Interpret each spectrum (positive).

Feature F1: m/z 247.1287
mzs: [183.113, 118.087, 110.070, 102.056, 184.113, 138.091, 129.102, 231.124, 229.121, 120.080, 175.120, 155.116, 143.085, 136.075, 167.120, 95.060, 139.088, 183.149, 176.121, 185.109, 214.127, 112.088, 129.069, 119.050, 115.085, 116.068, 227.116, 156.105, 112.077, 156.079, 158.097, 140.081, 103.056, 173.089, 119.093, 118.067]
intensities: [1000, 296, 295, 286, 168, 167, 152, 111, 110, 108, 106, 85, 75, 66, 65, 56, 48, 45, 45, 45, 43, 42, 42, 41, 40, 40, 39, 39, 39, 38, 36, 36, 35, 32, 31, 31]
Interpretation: C10H19N2O5+; most likely C10H18N2O5 as [M+H]+. No structure assigned. Class: Carboxylic acids and derivatives. Confidence 0.93. Retention 1.6 min.
Peak assignments: 183.113 C9H15N2O2+ loss of CH2O2 + H2O | 138.091 C8H12NO+ loss of C2H7NO4 | 136.075 C8H10NO+ loss of C2H9NO4 | 129.102 C6H13N2O+ loss of C4H6O4 | 120.080 C8H10N+ loss of C2H9NO5 | 118.087 C5H12NO2+ loss of C5H7NO3 | 95.060 C5H7N2+ loss of C5H12O5
Candidates for C10H18N2O5 [M+H]+, with the chance of each: H-glu-val-oh, CC(C)C(NC(=O)C(N)CCC(=O)O)C(=O)O, p=0.19 | gamma-glutamylvaline, CC(C)C(NC(=O)CCC(N)C(=O)O)C(=O)O, p=0.03 | something else, p=0.78

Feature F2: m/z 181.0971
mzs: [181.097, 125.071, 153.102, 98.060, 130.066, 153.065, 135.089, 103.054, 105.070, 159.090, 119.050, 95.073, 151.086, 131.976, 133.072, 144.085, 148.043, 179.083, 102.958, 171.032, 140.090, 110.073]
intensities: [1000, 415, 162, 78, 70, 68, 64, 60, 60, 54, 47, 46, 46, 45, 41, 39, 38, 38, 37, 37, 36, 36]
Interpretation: Composition C9H13N2O2+; not identified further. Confidence 0.97. Retention 2.8 min.
Peak assignments: 181.097 C9H13N2O2+ (precursor) | 153.102 C8H13N2O+ loss of CO | 153.065 C7H9N2O2+ loss of C2H4 | 151.086 C8H11N2O+ loss of CH2O | 125.071 C6H9N2O+ loss of C3H4O | 119.050 C8H7O+ loss of CH6N2O | 105.070 C8H9+ loss of CH4N2O2 | 103.054 C8H7+ loss of CH6N2O2 | 98.060 C5H8NO+ loss of C4H5NO

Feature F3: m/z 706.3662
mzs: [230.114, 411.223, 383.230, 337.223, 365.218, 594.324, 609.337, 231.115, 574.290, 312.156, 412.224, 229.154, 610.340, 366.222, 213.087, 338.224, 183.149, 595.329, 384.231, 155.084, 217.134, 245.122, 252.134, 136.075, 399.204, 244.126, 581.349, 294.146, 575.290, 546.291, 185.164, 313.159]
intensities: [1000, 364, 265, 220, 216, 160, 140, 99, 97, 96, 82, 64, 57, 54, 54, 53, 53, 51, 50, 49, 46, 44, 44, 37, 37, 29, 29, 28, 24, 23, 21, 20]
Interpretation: C43H49FN3O5+ fits the precursor and fragments; [M+H]+ of C43H48FN3O5. Structure not assigned. Retention 5.9 min.
Peak assignments: 609.337 C40H46FO4+ loss of C3H3N3O | 574.290 C42H37FN+ loss of CH12N2O5 | 411.223 C28H28FN2+ | 383.230 C23H31N2O3+ | 365.218 C20H31NO5+• | 337.223 C19H31NO4+• | 312.156 C14H22N3O5+ | 229.154 C11H21N2O3+ | 183.149 C10H19N2O+

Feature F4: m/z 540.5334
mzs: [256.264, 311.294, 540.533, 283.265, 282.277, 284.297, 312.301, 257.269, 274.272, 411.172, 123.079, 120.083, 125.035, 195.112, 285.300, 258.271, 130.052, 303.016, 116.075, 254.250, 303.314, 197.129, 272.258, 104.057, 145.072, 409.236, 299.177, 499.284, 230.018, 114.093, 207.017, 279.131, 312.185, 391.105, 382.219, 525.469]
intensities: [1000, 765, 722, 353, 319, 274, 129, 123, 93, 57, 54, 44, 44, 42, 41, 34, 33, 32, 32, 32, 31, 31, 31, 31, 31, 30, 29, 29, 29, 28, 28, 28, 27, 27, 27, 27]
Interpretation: Composition C34H70NO3+; not identified further. Confidence 0.99. Retention 9.7 min.
Peak assignments: 540.533 C34H70NO3+ (precursor) | 311.294 C20H39O2+ | 283.265 C18H35O2+ | 282.277 C18H36NO+ | 274.272 C16H36NO2+ | 256.264 C16H34NO+

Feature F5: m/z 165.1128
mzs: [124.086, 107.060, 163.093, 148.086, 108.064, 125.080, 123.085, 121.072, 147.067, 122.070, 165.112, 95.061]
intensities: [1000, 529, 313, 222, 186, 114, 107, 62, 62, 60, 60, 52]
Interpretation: Composition C8H13N4+; not identified further. Confidence 1.00. Retention 13.1 min.
Peak assignments: 165.112 C8H13N4+ (precursor) | 148.086 C8H10N3+ loss of NH3 | 124.086 C6H10N3+ loss of C2H3N | 122.070 C6H8N3+ loss of C2H5N | 107.060 C6H7N2+ loss of C2H6N2

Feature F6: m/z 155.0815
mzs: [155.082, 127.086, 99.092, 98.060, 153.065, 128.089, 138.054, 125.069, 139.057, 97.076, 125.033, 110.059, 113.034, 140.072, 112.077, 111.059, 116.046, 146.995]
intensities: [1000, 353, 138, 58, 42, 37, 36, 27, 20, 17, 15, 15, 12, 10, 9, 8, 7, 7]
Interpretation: Composition C7H11N2O2+; not identified further. Class: Carboxylic acids and derivatives. Confidence 1.00. Retention 2.1 min.
Peak assignments: 155.082 C7H11N2O2+ (precursor) | 138.054 C7H8NO2+ loss of NH3 | 127.086 C6H11N2O+ loss of CO | 99.092 C5H11N2+ loss of C2O2 | 98.060 C5H8NO+ loss of C2H3NO | 97.076 C5H9N2+ loss of C2H2O2

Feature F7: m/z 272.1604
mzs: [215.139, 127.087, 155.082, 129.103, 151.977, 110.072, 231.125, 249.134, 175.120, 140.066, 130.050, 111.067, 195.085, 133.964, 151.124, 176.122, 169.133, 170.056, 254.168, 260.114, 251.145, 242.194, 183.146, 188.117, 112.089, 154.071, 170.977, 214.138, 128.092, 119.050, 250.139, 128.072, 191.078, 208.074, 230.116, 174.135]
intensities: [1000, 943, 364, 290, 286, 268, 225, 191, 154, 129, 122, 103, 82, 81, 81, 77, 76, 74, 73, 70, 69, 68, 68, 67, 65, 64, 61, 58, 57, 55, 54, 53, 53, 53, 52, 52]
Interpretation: C12H22N3O4+; most likely C12H21N3O4 as [M+H]+. No structure assigned. Confidence 0.93. Retention 1.9 min.
Peak assignments: 215.139 C10H19N2O3+ loss of C2H3NO | 188.117 C11H14N3+ loss of CH8O4 | 170.056 C6H8N3O3+ loss of C6H14O | 169.133 C9H17N2O+ loss of C3H5NO3 | 155.082 C7H11N2O2+ loss of C5H11NO2 | 151.124 C9H15N2+ loss of C3H7NO4 | 130.050 C5H8NO3+ loss of C7H14N2O | 127.087 C6H11N2O+ loss of C6H11NO3
Candidates for C12H21N3O4 [M+H]+, with the chance of each: Gly-Pro-Val, CC(C)C(NC(=O)C1CCCN1C(=O)CN)C(=O)O, p=0.20 | something else, p=0.80

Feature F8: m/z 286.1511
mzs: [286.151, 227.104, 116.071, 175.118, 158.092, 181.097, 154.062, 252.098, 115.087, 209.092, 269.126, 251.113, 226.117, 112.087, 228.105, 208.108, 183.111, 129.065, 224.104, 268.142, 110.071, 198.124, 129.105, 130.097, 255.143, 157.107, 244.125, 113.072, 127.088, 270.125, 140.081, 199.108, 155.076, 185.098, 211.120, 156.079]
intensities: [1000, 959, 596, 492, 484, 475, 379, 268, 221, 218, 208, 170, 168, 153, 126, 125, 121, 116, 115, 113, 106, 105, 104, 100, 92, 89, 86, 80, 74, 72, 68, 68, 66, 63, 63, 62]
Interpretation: C11H20N5O4+; most likely C11H19N5O4 as [M+H]+. No structure assigned. Class: Carboxylic acids and derivatives. Confidence 0.85. Retention 1.1 min.
Peak assignments: 286.151 C11H20N5O4+ (precursor) | 269.126 C11H17N4O4+ loss of NH3 | 268.142 C11H18N5O3+ loss of H2O | 251.113 C11H15N4O3+ loss of H2O + NH3 | 227.104 C10H15N2O4+ loss of CH5N3 | 224.104 C10H14N3O3+ loss of CH6N2O | 209.092 C10H13N2O3+ loss of CH7N3O | 208.108 C10H14N3O2+ loss of CH6N2O2 | 199.108 C9H15N2O3+ loss of C2H5N3O | 198.124 C9H16N3O2+ loss of C2H4N2O2 | 183.111 C7H13N5O+• | 181.097 C9H13N2O2+ loss of C2H7N3O2 | 175.118 C6H15N4O2+ loss of C5H5NO2 | 158.092 C6H12N3O2+ loss of C5H8N2O2 | 154.062 C8H10O3+• | 140.081 C6H10N3O+ loss of C5H10N2O3 | 130.097 C5H12N3O+ loss of C6H8N2O3 | 129.065 C5H9N2O2+ loss of C6H11N3O2 | 116.071 C5H10NO2+ loss of C6H10N4O2 | 115.087 C5H11N2O+ loss of C6H9N3O3 | 113.072 C5H9N2O+ loss of C6H11N3O3 | 112.087 C5H10N3+ loss of C6H10N2O4 | 110.071 C5H8N3+ loss of C6H12N2O4
Candidates for C11H19N5O4 [M+H]+, with the chance of each: NC(N)=NCCCC(NC(=O)C1CCC(=O)N1)C(=O)O, p=0.20 | something else, p=0.80

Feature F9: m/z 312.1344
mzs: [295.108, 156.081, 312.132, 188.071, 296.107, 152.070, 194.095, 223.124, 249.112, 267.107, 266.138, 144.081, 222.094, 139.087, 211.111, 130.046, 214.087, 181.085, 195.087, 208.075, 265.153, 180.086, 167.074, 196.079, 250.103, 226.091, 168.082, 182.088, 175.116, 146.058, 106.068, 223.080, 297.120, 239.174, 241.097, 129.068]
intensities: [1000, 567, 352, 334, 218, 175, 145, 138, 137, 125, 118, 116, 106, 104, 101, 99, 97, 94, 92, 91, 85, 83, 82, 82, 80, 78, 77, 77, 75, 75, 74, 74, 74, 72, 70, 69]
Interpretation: Ion C17H18N3O3+; neutral C17H17N3O3, RDBE 11; structure open. Retention 6.4 min.
Peak assignments: 312.132 C17H18N3O3+ (precursor) | 295.108 C17H15N2O3+ loss of NH3 | 249.112 C12H15N3O3+• | 241.097 C14H13N2O2+ loss of C3H5NO | 223.124 C15H15N2+ loss of C2H3NO3 | 214.087 C13H12NO2+ loss of C4H6N2O | 211.111 C15H15O+ loss of C2H3N3O2 | 208.075 C14H10NO+ loss of C3H8N2O2 | 194.095 C14H12N+ loss of C3H6N2O3 | 188.071 C11H10NO2+ loss of C6H8N2O | 181.085 C10H13O3+ loss of C7H5N3 | 156.081 C11H10N+ loss of C6H8N2O3 | 152.070 C8H10NO2+ loss of C9H8N2O | 144.081 C10H10N+ loss of C7H8N2O3 | 139.087 C7H11N2O+ loss of C10H7NO2

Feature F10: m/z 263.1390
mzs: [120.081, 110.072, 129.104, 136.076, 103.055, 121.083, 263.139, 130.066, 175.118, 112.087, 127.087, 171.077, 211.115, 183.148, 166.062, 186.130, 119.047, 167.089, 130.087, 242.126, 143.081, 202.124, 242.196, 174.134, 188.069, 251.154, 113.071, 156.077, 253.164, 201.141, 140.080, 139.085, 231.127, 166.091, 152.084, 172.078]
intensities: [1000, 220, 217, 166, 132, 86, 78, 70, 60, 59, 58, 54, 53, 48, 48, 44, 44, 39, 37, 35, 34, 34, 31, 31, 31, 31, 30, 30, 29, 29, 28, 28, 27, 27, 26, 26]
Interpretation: C14H19N2O3+; most likely C14H18N2O3 as [M+H]+. No structure assigned. Class: Carboxylic acids and derivatives. Confidence 0.92. Retention 3.8 min.
Peak assignments: 263.139 C14H19N2O3+ (precursor) | 171.077 C7H11N2O3+ loss of C7H8 | 136.076 C8H10NO+ loss of C6H9NO2 | 130.066 C9H8N+ loss of C5H11NO3 | 127.087 C6H11N2O+ loss of C8H8O2 | 120.081 C8H10N+ loss of C6H9NO3 | 103.055 C8H7+ loss of C6H12N2O3

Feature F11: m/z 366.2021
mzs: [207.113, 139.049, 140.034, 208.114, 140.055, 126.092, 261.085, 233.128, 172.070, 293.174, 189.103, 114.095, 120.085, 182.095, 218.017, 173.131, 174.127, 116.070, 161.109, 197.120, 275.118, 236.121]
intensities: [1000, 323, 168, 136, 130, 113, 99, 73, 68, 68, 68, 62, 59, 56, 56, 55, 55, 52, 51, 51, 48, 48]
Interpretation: C18H28N3O5+; most likely C18H27N3O5 as [M+H]+. No structure assigned. Class: Carboxylic acids and derivatives. Confidence 0.91. Retention 7.7 min.
Peak assignments: 293.174 C17H25O4+ loss of CH3N3O | 233.128 C13H17N2O2+ loss of C5H11NO3 | 207.113 C11H15N2O2+ loss of C7H13NO3 | 182.095 C13H12N+ loss of C5H16N2O5 | 174.127 C12H16N+ loss of C6H12N2O5 | 173.131 C13H17+ loss of C5H11N3O5 | 140.055 C3H10NO5+ | 140.034 C6H6NO3+ | 126.092 C7H12NO+ | 116.070 C5H10NO2+

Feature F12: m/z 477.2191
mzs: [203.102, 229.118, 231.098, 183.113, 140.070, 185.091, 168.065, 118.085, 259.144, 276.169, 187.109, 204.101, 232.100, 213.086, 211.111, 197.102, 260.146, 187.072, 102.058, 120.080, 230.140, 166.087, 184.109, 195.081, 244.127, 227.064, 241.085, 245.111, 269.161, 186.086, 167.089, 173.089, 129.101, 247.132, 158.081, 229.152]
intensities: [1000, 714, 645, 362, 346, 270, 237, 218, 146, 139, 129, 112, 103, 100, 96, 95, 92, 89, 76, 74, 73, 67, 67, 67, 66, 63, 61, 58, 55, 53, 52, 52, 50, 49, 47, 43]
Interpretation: C19H33N4O10+; most likely C19H32N4O10 as [M+H]+. No structure assigned. Class: Polypeptides. Confidence 0.95. Retention 2.7 min.
Peak assignments: 276.169 C15H22N3O2+ | 259.144 C15H19N2O2+ | 247.132 C15H19O3+ | 241.085 C15H13O3+ | 231.098 C9H15N2O5+ | 230.140 C11H20NO4+ | 229.118 C10H17N2O4+ | 213.086 C9H13N2O4+ | 211.111 C15H15O+ | 204.101 C12H14NO2+ | 203.102 C8H15N2O4+ | 197.102 C7H17O6+ | 195.081 C14H11O+ | 187.109 C8H15N2O3+ | 187.072 C7H11N2O4+ | 186.086 C7H12N3O3+ | 185.091 C8H13N2O3+ | 184.109 C8H14N3O2+ | 183.113 C9H15N2O2+ | 168.065 C8H10NO3+ | 166.087 C9H12NO2+ | 158.081 C7H12NO3+ | 140.070 C7H10NO2+ | 129.101 C6H13N2O+ | 120.080 C8H10N+
Candidates for C19H32N4O10 [M+H]+, with the chance of each: CC(C)C(NC(=O)C(CCC(=O)O)NC(=O)C(CCC(=O)O)NC(=O)C(N)C(C)O)C(=O)O (in silico), p=0.14 | something else, p=0.86

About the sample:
Source: Staphylococcus aureus
Instrument: maXis
Sample metadata: method: C18 reversed phase, maXis Q-TOF, ESI positive; medium: BHI with XAD16; treatment: monoculture; extract: methanol-water (4:1); setting: anaerobic; material: culture XAD16 extract; strain: JE2
Study: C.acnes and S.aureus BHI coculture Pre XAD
